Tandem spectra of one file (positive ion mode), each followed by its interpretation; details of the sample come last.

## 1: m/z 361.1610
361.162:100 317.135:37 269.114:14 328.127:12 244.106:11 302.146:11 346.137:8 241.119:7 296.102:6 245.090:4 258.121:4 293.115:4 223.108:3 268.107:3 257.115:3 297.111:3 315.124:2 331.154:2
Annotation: Likely formula C15H24N2O8 ([M+H]+, ion C15H25N2O8+). RT = 65 s.
Peak assignments: 361.162 = precursor; 346.137 = C14H22N2O8+•; 328.127 = C14H20N2O7+•; 317.135 = C13H21N2O7+ (loss of C2H4O); 302.146 = C13H22N2O6+•; 269.114 = C12H17N2O5+ (loss of C3H8O3); 258.121 = C11H18N2O5+•; 245.090 = C10H15NO6+•; 244.106 = C10H16N2O5+•; 241.119 = C11H17N2O4+ (loss of C4H8O4); 223.108 = C11H15N2O3+ (loss of C4H10O5)
Possible structures for C15H24N2O8 [M+H]+ (probability): COC1=C(NC(C(=O)O)C(C)O)CC(O)(CO)CC1=NC=C(O)CO (in silico) (6%); COC1=C(NCC(C)=O)CC(O)(CO)C(O)C1=NC(C(=O)O)C(C)O (4%); something else (90%)

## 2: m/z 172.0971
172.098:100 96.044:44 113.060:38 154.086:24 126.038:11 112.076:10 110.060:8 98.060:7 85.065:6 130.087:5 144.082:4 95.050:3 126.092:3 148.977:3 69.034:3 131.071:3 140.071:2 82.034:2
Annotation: Composition C8H14NO3+; not identified further. RT = 136 s.
Peak assignments: 172.098 = precursor; 154.086 = C8H12NO2+ (loss of H2O); 131.071 = C6H11O3+ (loss of C2H3N); 130.087 = C6H12NO2+ (loss of C2H2O); 126.092 = C7H12NO+ (loss of CH2O2); 113.060 = C6H9O2+ (loss of C2H5NO); 112.076 = C6H10NO+ (loss of C2H4O2); 110.060 = C6H8NO+ (loss of C2H6O2); 98.060 = C5H8NO+ (loss of C3H6O2); 96.044 = C5H6NO+ (loss of C3H8O2); 95.050 = C6H7O+ (loss of C2H7NO2); 85.065 = C5H9O+ (loss of C3H5NO2); 69.034 = C4H5O+ (loss of C4H9NO2)

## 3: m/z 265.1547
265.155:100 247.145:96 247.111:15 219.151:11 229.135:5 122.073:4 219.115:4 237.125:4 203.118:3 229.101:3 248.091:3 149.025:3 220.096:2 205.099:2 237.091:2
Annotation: Composition C14H21N2O3+; not identified further. RT = 189 s.
Peak assignments: 265.155 = precursor; 247.145 = C14H19N2O2+ (loss of H2O)
Possible structures for C14H20N2O3 [M+H]+ (probability): CC(C)C(NC(=O)CNCc1ccccc1)C(=O)O (5%); Phenylalanylvaline, CC(C)C(NC(=O)C(N)Cc1ccccc1)C(=O)O (4%); Valylphenylalanine, CC(C)C(N)C(=O)NC(Cc1ccccc1)C(=O)O (4%); something else (87%)

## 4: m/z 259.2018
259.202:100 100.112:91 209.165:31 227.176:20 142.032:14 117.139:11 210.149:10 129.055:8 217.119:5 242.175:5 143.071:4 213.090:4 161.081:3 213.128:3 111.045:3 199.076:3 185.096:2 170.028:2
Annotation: Likely formula C13H26N2O3 ([M+H]+, ion C13H27N2O3+). RT = 196 s.
Peak assignments: 259.202 = precursor; 242.175 = C13H24NO3+ (loss of NH3); 227.176 = C12H23N2O2+ (loss of CH4O); 210.149 = C12H20NO2+ (loss of CH7NO); 209.165 = C12H21N2O+ (loss of CH6O2); 143.071 = C7H11O3+ (loss of C6H16N2); 129.055 = C6H9O3+ (loss of C7H18N2); 117.139 = C6H17N2+ (loss of C7H10O3); 100.112 = C6H14N+ (loss of C7H13NO3)
Possible structures for C13H26N2O3 [M+H]+ (probability): methyl 6-(6-aminohexylamino)-6-oxohexanoate, COC(=O)CCCCC(=O)NCCCCCCN (45%); 7-(6-aminohexylamino)-7-oxoheptanoic acid, NCCCCCCNC(=O)CCCCCC(=O)O (18%); something else (37%)

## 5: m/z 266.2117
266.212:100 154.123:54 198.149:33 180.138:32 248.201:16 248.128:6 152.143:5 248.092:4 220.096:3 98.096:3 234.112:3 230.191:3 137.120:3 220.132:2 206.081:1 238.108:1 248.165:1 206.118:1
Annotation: Composition C16H28NO2+; not identified further. RT = 221 s.
Peak assignments: 266.212 = precursor; 248.201 = C16H26NO+ (loss of H2O); 230.191 = C16H24N+ (loss of 2 H2O); 198.149 = C11H20NO2+ (loss of C5H8); 180.138 = C11H18NO+ (loss of C5H10O); 154.123 = C9H16NO+ (loss of C7H12O); 152.143 = C10H18N+ (loss of C6H10O2); 98.096 = C6H12N+ (loss of C10H16O2)

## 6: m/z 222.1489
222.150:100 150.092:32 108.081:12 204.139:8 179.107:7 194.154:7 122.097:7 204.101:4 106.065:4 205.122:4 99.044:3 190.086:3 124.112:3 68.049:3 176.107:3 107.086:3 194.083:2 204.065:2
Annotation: Composition C13H20NO2+; not identified further. RT = 226 s.
Peak assignments: 222.150 = precursor; 205.122 = C13H17O2+ (loss of NH3); 204.139 = C13H18NO+ (loss of H2O); 194.154 = C12H20NO+ (loss of CO); 179.107 = C11H15O2+ (loss of C2H5N); 176.107 = C11H14NO+ (loss of C2H6O); 150.092 = C9H12NO+ (loss of C4H8O); 124.112 = C8H14N+ (loss of C5H6O2); 122.097 = C8H12N+ (loss of C5H8O2); 108.081 = C7H10N+ (loss of C6H10O2); 107.086 = C8H11+ (loss of C5H9NO2); 106.065 = C7H8N+ (loss of C6H12O2); 99.044 = C5H7O2+ (loss of C8H13N); 68.049 = C4H6N+ (loss of C9H14O2)

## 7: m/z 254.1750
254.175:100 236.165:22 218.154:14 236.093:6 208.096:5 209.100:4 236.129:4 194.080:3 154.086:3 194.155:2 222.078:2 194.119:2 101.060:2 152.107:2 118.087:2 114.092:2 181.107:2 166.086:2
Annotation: Composition C14H24NO3+; not identified further. RT = 237 s.
Peak assignments: 254.175 = precursor; 236.165 = C14H22NO2+ (loss of H2O); 218.154 = C14H20NO+ (loss of 2 H2O); 194.155 = C12H20NO+ (loss of C2H4O2); 166.086 = C9H12NO2+ (loss of C5H12O); 154.086 = C8H12NO2+ (loss of C6H12O); 152.107 = C9H14NO+ (loss of C5H10O2); 118.087 = C5H12NO2+ (loss of C9H12O); 114.092 = C6H12NO+ (loss of C8H12O2); 101.060 = C5H9O2+ (loss of C9H15NO)

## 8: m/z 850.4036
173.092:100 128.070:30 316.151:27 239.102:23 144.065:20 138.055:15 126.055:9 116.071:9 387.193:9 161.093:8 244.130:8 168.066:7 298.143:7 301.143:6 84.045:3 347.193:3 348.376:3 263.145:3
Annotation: Composition C35H60N7O17+; not identified further. Class: Carboxylic acids and derivatives. RT = 244 s.
Peak assignments: 387.193 = C22H23N6O+; 301.143 = C18H21O4+; 298.143 = C18H20NO3+; 239.102 = C11H15N2O4+; 173.092 = C7H13N2O3+; 168.066 = C8H10NO3+; 161.093 = C6H13N2O3+; 144.065 = C6H10NO3+; 138.055 = C7H8NO2+; 128.070 = C6H10NO2+; 126.055 = C6H8NO2+; 116.071 = C5H10NO2+

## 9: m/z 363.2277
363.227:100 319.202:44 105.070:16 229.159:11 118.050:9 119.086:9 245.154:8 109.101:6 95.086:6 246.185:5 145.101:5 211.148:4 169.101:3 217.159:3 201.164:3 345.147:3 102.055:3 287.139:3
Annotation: Tentative composition C20H31N2O4+. RT = 290 s.
Peak assignments: 363.227 = precursor; 319.202 = C18H27N2O3+ (loss of C2H4O); 246.185 = C16H24NO+ (loss of C4H7NO3); 245.154 = C16H21O2+ (loss of C4H10N2O2); 229.159 = C16H21O+ (loss of C4H10N2O3); 217.159 = C15H21O+ (loss of C5H10N2O3); 211.148 = C16H19+ (loss of C4H12N2O4); 201.164 = C15H21+ (loss of C5H10N2O4); 169.101 = C13H13+ (loss of C7H18N2O4); 145.101 = C11H13+; 119.086 = C9H11+; 118.050 = C4H8NO3+; 109.101 = C8H13+; 105.070 = C8H9+; 102.055 = C4H8NO2+; 95.086 = C7H11+

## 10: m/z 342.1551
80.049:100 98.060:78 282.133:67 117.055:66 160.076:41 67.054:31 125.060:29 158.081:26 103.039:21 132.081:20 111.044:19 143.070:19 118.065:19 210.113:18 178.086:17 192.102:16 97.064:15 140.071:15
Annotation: Composition C16H24NO7+; not identified further. RT = 326 s.
Peak assignments: 282.133 = C14H20NO5+ (loss of C2H4O2); 210.113 = C11H16NO3+ (loss of C5H8O4); 192.102 = C11H14NO2+ (loss of C5H10O5); 178.086 = C10H12NO2+ (loss of C6H12O5); 160.076 = C10H10NO+ (loss of C6H14O6); 158.081 = C7H12NO3+ (loss of C9H12O4); 143.070 = C7H11O3+ (loss of C9H13NO4); 140.071 = C7H10NO2+; 132.081 = C9H10N+; 125.060 = C7H9O2+; 118.065 = C8H8N+; 117.055 = C5H9O3+; 111.044 = C6H7O2+; 103.039 = C4H7O3+; 98.060 = C5H8NO+; 97.064 = C6H9O+; 80.049 = C5H6N+; 67.054 = C5H7+

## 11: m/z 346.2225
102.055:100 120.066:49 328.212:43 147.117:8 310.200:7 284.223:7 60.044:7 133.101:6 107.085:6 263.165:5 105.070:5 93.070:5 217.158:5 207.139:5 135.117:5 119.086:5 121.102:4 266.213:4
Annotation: Likely formula C17H31NO6 ([M+H]+, ion C17H32NO6+). RT = 331 s.
Peak assignments: 328.212 = C17H30NO5+ (loss of H2O); 310.200 = C17H28NO4+ (loss of 2 H2O); 217.158 = C15H21O+ (loss of C2H11NO5); 147.117 = C11H15+ (loss of C6H17NO6); 135.117 = C10H15+; 133.101 = C10H13+; 121.102 = C9H13+; 120.066 = C4H10NO3+; 119.086 = C9H11+; 107.085 = C8H11+; 105.070 = C8H9+; 102.055 = C4H8NO2+; 93.070 = C7H9+; 60.044 = C2H6NO+

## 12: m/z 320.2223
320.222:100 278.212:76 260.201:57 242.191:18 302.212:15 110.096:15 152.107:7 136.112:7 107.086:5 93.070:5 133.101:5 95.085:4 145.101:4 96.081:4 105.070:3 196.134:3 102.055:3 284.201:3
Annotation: Composition C19H30NO3+; not identified further. RT = 346 s.
Peak assignments: 320.222 = precursor; 302.212 = C19H28NO2+ (loss of H2O); 284.201 = C19H26NO+ (loss of 2 H2O); 278.212 = C17H28NO2+ (loss of C2H2O); 260.201 = C17H26NO+ (loss of C2H4O2); 242.191 = C17H24N+ (loss of C2H6O3); 196.134 = C11H18NO2+ (loss of C8H12O); 152.107 = C9H14NO+ (loss of C10H16O2); 145.101 = C11H13+ (loss of C8H17NO3); 136.112 = C9H14N+ (loss of C10H16O3); 133.101 = C10H13+ (loss of C9H17NO3); 110.096 = C7H12N+; 107.086 = C8H11+; 105.070 = C8H9+; 102.055 = C4H8NO2+; 96.081 = C6H10N+; 95.085 = C7H11+; 93.070 = C7H9+

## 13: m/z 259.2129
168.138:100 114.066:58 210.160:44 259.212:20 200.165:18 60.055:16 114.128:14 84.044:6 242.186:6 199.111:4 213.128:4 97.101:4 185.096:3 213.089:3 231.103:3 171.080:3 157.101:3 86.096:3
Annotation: Likely formula C12H26N4O2 ([M+H]+, ion C12H27N4O2+). RT = 361 s.
Peak assignments: 259.212 = precursor; 242.186 = C12H24N3O2+ (loss of NH3); 210.160 = C11H20N3O+ (loss of CH7NO); 200.165 = C11H22NO2+ (loss of CH5N3); 168.138 = C10H18NO+ (loss of C2H9N3O); 114.128 = C7H16N+ (loss of C5H11N3O2); 114.066 = C4H8N3O+ (loss of C8H19NO); 84.044 = C4H6NO+ (loss of C8H21N3O)

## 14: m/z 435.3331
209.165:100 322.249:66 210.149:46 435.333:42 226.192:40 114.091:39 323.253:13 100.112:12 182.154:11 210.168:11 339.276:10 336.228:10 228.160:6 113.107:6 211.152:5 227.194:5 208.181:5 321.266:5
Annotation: Tentative composition C24H43N4O3+. RT = 401 s.
Peak assignments: 435.333 = precursor; 339.276 = C18H35N4O2+ (loss of C6H8O); 336.228 = C18H30N3O3+ (loss of C6H13N); 322.249 = C18H32N3O2+ (loss of C6H11NO); 321.266 = C18H33N4O+ (loss of C6H10O2); 228.160 = C12H22NO3+; 226.192 = C12H24N3O+; 210.149 = C12H20NO2+; 209.165 = C12H21N2O+; 208.181 = C12H22N3+; 182.154 = C11H20NO+; 114.091 = C6H12NO+; 113.107 = C6H13N2+; 100.112 = C6H14N+

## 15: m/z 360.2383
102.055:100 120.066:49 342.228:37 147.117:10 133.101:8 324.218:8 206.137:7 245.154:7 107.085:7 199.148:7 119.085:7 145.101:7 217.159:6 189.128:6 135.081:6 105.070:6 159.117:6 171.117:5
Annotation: Likely formula C18H33NO6 ([M+H]+, ion C18H34NO6+). RT = 406 s.
Peak assignments: 342.228 = C18H32NO5+ (loss of H2O); 324.218 = C18H30NO4+ (loss of 2 H2O); 245.154 = C16H21O2+ (loss of C2H13NO4); 217.159 = C15H21O+ (loss of C3H13NO5); 199.148 = C15H19+ (loss of C3H15NO6); 189.128 = C13H17O+ (loss of C5H17NO5); 171.117 = C13H15+ (loss of C5H19NO6); 159.117 = C12H15+; 147.117 = C11H15+; 145.101 = C11H13+; 135.081 = C9H11O+; 133.101 = C10H13+; 120.066 = C4H10NO3+; 119.085 = C9H11+; 107.085 = C8H11+; 105.070 = C8H9+; 102.055 = C4H8NO2+

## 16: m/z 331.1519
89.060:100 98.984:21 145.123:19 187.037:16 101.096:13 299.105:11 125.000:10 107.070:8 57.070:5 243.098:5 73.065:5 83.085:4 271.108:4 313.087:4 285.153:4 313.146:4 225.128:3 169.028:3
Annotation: Likely formula C12H27O8P ([M+H]+, ion C12H28O8P+). RT = 414 s.
Peak assignments: 187.037 = C4H12O6P+ (loss of C8H16O2); 145.123 = C8H17O2+ (loss of C4H11O6P); 125.000 = C2H6O4P+; 107.070 = C4H11O3+; 101.096 = C6H13O+; 98.984 = H4O4P+; 89.060 = C4H9O2+; 83.085 = C6H11+; 73.065 = C4H9O+; 57.070 = C4H9+
Possible structures for C12H27O8P [M+H]+ (probability): CCCCOCCOCCOP(=O)(O)OCCOCCO (in silico) (19%); CCCCOCCOCCOCCOCCOP(=O)(O)O (3%); something else (78%)

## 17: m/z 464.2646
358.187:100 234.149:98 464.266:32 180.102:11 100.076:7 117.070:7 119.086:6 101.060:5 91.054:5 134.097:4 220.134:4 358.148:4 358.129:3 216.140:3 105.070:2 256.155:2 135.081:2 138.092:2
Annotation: Composition C25H38NO7+; not identified further. RT = 423 s.
Peak assignments: 464.266 = precursor; 358.187 = C17H28NO7+ (loss of C8H10); 234.149 = C14H20NO2+; 180.102 = C10H14NO2+; 134.097 = C9H12N+; 119.086 = C9H11+; 117.070 = C9H9+; 101.060 = C5H9O2+; 100.076 = C5H10NO+; 91.054 = C7H7+

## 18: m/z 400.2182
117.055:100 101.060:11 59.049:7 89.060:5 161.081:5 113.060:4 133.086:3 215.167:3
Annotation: Likely formula C16H30O10 ([M+NH4]+, ion C16H34NO10+). Class: Carboxylic acids and derivatives. RT = 451 s.
Peak assignments: 161.081 = C7H13O4+; 117.055 = C5H9O3+; 113.060 = C6H9O2+; 101.060 = C5H9O2+; 89.060 = C4H9O2+; 59.049 = C3H7O+
Possible structures for C16H30O10 [M+NH4]+ (probability): COC(=O)COCCOCCOCCOCCOCCOCC(=O)OC (47%); O=C(O)CCOCCOCCOCCOCCOCCOCCC(=O)O (4%); something else (49%)

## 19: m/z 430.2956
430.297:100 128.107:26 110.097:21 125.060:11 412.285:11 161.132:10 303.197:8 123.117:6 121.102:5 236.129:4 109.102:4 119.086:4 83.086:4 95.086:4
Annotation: Composition C26H40NO4+; not identified further. RT = 580 s.
Peak assignments: 430.297 = precursor; 412.285 = C26H38NO3+ (loss of H2O); 303.197 = C19H27O3+ (loss of C7H13NO); 236.129 = C13H18NO3+ (loss of C13H22O); 161.132 = C12H17+; 128.107 = C7H14NO+; 125.060 = C7H9O2+; 123.117 = C9H15+; 121.102 = C9H13+; 119.086 = C9H11+; 110.097 = C7H12N+; 109.102 = C8H13+; 95.086 = C7H11+; 83.086 = C6H11+

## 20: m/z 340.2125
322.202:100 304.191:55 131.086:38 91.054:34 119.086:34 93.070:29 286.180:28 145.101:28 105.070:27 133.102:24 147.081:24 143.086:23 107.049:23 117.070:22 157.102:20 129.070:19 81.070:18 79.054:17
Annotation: Composition C18H30NO5+; not identified further. RT = 586 s.
Peak assignments: 322.202 = C18H28NO4+ (loss of H2O); 304.191 = C18H26NO3+ (loss of 2 H2O); 286.180 = C18H24NO2+ (loss of 3 H2O); 157.102 = C12H13+ (loss of C6H17NO5); 147.081 = C10H11O+ (loss of C8H19NO4); 145.101 = C11H13+ (loss of C7H17NO5); 143.086 = C11H11+ (loss of C7H19NO5); 133.102 = C10H13+; 131.086 = C10H11+; 129.070 = C10H9+; 119.086 = C9H11+; 117.070 = C9H9+; 107.049 = C7H7O+; 105.070 = C8H9+; 93.070 = C7H9+; 91.054 = C7H7+; 81.070 = C6H9+; 79.054 = C6H7+

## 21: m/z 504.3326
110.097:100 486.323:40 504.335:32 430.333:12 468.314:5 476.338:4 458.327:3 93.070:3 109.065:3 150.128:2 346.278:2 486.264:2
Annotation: Composition C29H46NO6+; not identified further. RT = 594 s.
Peak assignments: 504.335 = precursor; 486.323 = C29H44NO5+ (loss of H2O); 430.333 = C27H44NO3+ (loss of C2H2O3); 110.097 = C7H12N+

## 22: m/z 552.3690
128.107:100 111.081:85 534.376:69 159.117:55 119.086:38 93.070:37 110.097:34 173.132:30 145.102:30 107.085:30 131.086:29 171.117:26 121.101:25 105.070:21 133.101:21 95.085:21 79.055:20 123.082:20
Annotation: Composition C34H50NO5+; not identified further. RT = 610 s.
Peak assignments: 173.132 = C13H17+; 171.117 = C13H15+; 159.117 = C12H15+; 145.102 = C11H13+; 133.101 = C10H13+; 131.086 = C10H11+; 128.107 = C7H14NO+; 121.101 = C9H13+; 119.086 = C9H11+; 111.081 = C7H11O+; 110.097 = C7H12N+; 107.085 = C8H11+; 105.070 = C8H9+; 95.085 = C7H11+; 93.070 = C7H9+; 79.055 = C6H7+

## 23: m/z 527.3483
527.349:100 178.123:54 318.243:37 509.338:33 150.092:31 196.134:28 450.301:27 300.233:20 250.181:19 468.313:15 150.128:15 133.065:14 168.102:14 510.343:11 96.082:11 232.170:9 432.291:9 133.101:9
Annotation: Composition C31H47N2O5+; not identified further. RT = 614 s.
Peak assignments: 527.349 = precursor; 509.338 = C31H45N2O4+ (loss of H2O); 468.313 = C29H42NO4+ (loss of C2H5NO); 450.301 = C29H40NO3+ (loss of C2H7NO2); 432.291 = C29H38NO2+ (loss of C2H9NO3); 318.243 = C20H32NO2+; 300.233 = C20H30NO+; 250.181 = C15H24NO2+; 232.170 = C15H22NO+; 196.134 = C11H18NO2+; 178.123 = C11H16NO+; 168.102 = C9H14NO2+; 150.128 = C10H16N+; 150.092 = C9H12NO+; 133.101 = C10H13+; 133.065 = C9H9O+

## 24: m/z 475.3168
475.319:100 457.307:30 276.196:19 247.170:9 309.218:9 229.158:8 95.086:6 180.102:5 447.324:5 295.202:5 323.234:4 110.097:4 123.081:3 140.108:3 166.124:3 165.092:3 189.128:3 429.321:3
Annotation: Composition C27H43N2O5+; not identified further. RT = 620 s.
Peak assignments: 475.319 = precursor; 457.307 = C27H41N2O4+ (loss of H2O); 323.234 = C18H31N2O3+ (loss of C9H12O2); 309.218 = C17H29N2O3+ (loss of C10H14O2); 295.202 = C16H27N2O3+ (loss of C11H16O2); 276.196 = C17H26NO2+ (loss of C10H17NO3); 247.170 = C16H23O2+; 229.158 = C16H21O+; 189.128 = C13H17O+; 180.102 = C10H14NO2+; 166.124 = C10H16NO+; 165.092 = C10H13O2+; 140.108 = C8H14NO+; 123.081 = C8H11O+; 110.097 = C7H12N+; 95.086 = C7H11+

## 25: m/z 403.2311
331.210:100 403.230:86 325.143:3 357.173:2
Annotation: Likely formula C18H36O8 ([M+Na]+, ion C18H36NaO8+). RT = 620 s.
Peak assignments: 403.230 = precursor; 331.210 = C15H32NaO6+ (loss of C3H4O2)
Possible structures for C18H36O8 [M+Na]+ (probability): CCC(C)COCCOCCOCCOCCOCCOCCC(=O)O (27%); CCCCCOCCOCCOCCOCCOCCOCCC(=O)O (22%); CC(O)COC(C)COC(C)COC(C)COC(C)COCCC(=O)O (5%); something else (46%)

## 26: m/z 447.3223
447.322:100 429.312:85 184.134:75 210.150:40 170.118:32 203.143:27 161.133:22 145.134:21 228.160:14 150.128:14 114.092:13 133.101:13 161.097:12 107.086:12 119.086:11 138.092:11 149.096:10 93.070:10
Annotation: Composition C26H43N2O4+; not identified further. RT = 629 s.
Peak assignments: 447.322 = precursor; 429.312 = C26H41N2O3+ (loss of H2O); 228.160 = C12H22NO3+; 210.150 = C12H20NO2+; 203.143 = C14H19O+; 184.134 = C10H18NO2+; 170.118 = C9H16NO2+; 161.133 = C12H17+; 161.097 = C11H13O+; 150.128 = C10H16N+; 149.096 = C10H13O+; 145.134 = C7H17N2O+; 138.092 = C8H12NO+; 133.101 = C10H13+; 119.086 = C9H11+; 114.092 = C6H12NO+; 107.086 = C8H11+; 93.070 = C7H9+

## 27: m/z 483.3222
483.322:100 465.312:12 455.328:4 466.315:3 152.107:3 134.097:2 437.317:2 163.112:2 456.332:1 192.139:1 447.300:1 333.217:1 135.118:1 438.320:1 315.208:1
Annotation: Composition C29H43N2O4+; not identified further. RT = 631 s.
Peak assignments: 483.322 = precursor; 465.312 = C29H41N2O3+ (loss of H2O); 455.328 = C28H43N2O3+ (loss of CO); 447.300 = C29H39N2O2+ (loss of 2 H2O); 437.317 = C28H41N2O2+ (loss of CH2O2); 333.217 = C19H29N2O3+ (loss of C10H14O); 315.208 = C19H27N2O2+ (loss of C10H16O2); 192.139 = C12H18NO+; 163.112 = C11H15O+; 152.107 = C9H14NO+; 135.118 = C10H15+; 134.097 = C9H12N+

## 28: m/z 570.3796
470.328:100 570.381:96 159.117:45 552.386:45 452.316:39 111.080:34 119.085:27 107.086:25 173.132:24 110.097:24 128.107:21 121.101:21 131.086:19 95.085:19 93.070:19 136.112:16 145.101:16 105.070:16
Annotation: Composition C34H52NO6+; not identified further. RT = 656 s.
Peak assignments: 570.381 = precursor; 470.328 = C29H44NO4+ (loss of C5H8O2); 452.316 = C29H42NO3+ (loss of C5H10O3); 173.132 = C13H17+; 159.117 = C12H15+; 145.101 = C11H13+; 136.112 = C9H14N+; 131.086 = C10H11+; 128.107 = C7H14NO+; 121.101 = C9H13+; 119.085 = C9H11+; 111.080 = C7H11O+; 110.097 = C7H12N+; 107.086 = C8H11+; 105.070 = C8H9+; 95.085 = C7H11+; 93.070 = C7H9+

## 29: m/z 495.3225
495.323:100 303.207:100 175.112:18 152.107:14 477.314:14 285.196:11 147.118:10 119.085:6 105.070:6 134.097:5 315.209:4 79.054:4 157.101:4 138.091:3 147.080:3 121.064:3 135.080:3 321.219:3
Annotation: Composition C30H43N2O4+; not identified further. RT = 661 s.
Peak assignments: 495.323 = precursor; 303.207 = C18H27N2O2+ (loss of C12H16O2); 285.196 = C18H25N2O+; 175.112 = C12H15O+; 152.107 = C9H14NO+; 147.118 = C11H15+; 134.097 = C9H12N+; 119.085 = C9H11+; 105.070 = C8H9+

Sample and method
Source given for the study: environmental samples
Mass spectrometer: Q Exactive
Preparation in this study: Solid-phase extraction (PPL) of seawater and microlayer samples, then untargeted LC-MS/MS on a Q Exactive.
Setting: seaspray mesocosm
Material: total organic matter
Extract: solid-phase extraction (PPL)
Project: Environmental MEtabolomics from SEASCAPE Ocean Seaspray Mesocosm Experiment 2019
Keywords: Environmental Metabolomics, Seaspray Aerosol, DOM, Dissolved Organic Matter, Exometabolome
